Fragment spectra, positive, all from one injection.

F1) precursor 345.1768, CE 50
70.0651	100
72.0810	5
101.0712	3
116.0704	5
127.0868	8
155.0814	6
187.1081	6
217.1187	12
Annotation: Likely formula C14H24N4O6 ([M+H]+, ion C14H25N4O6+). Estimated probability 0.99. Observed at 9.4 min.
Peak assignments: 70.0651: C4H8N+; 72.0810: C4H10N+; 116.0704: C5H10NO2+; 127.0868: C6H11N2O+; 155.0814: C7H11N2O2+; 187.1081: C8H15N2O3+; 217.1187: C9H17N2O4+
Possible structures for C14H24N4O6 [M+H]+ (probability): CC(N)C(=O)NCC(=O)N1CCCC1C(=O)NC(C(=O)O)C(C)O (in silico): 9%; CC(NC(=O)CN)C(=O)N1CCCC1C(=O)NC(C(=O)O)C(C)O (in silico): 4%; something else: 87%

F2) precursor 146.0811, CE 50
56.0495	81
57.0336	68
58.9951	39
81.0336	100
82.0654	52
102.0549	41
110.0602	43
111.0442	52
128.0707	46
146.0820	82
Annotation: Ion formula C6H12NO3+; adduct and structure open. Estimated probability 1.00. Observed at 9.4 min.
Peak assignments: 56.0495: C3H6N+; 57.0336: C3H5O+; 81.0336: C5H5O+; 82.0654: C5H8N+; 102.0549: C4H8NO2+; 110.0602: C6H8NO+; 111.0442: C6H7O2+; 128.0707: C6H10NO2+; 146.0820: C6H12NO3+ precursor
Possible structures for C6H13NO4 [M+H-H2O]+ (probability): 5-amino-6-(hydroxymethyl)oxane-2,3-diol, NC1CC(O)C(O)OC1CO: 5%; 2-deoxy-scyllo-inosamine, NC1CC(O)C(O)C(O)C1O: 5%; something else: 90%

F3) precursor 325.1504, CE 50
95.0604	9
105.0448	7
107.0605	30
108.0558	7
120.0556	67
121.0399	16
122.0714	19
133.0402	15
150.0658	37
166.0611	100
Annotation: Ion formula C14H21N4O5+; adduct and structure open. Estimated probability 0.97. Observed at 9.4 min.
Peak assignments: 95.0604: C5H7N2+; 105.0448: C6H5N2+; 107.0605: C6H7N2+; 108.0558: C5H6N3+; 120.0556: C6H6N3+; 121.0399: C6H5N2O+; 122.0714: C6H8N3+; 133.0402: C7H5N2O+; 150.0658: C7H8N3O+; 166.0611: C7H8N3O2+

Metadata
Source: Escherichia coli
Instrument: Thermo Orbitrap Exploris 240
Material: culture supernatant
Strain: clinical isolate
Time: 2 h
Dose: 4x MIC
Study: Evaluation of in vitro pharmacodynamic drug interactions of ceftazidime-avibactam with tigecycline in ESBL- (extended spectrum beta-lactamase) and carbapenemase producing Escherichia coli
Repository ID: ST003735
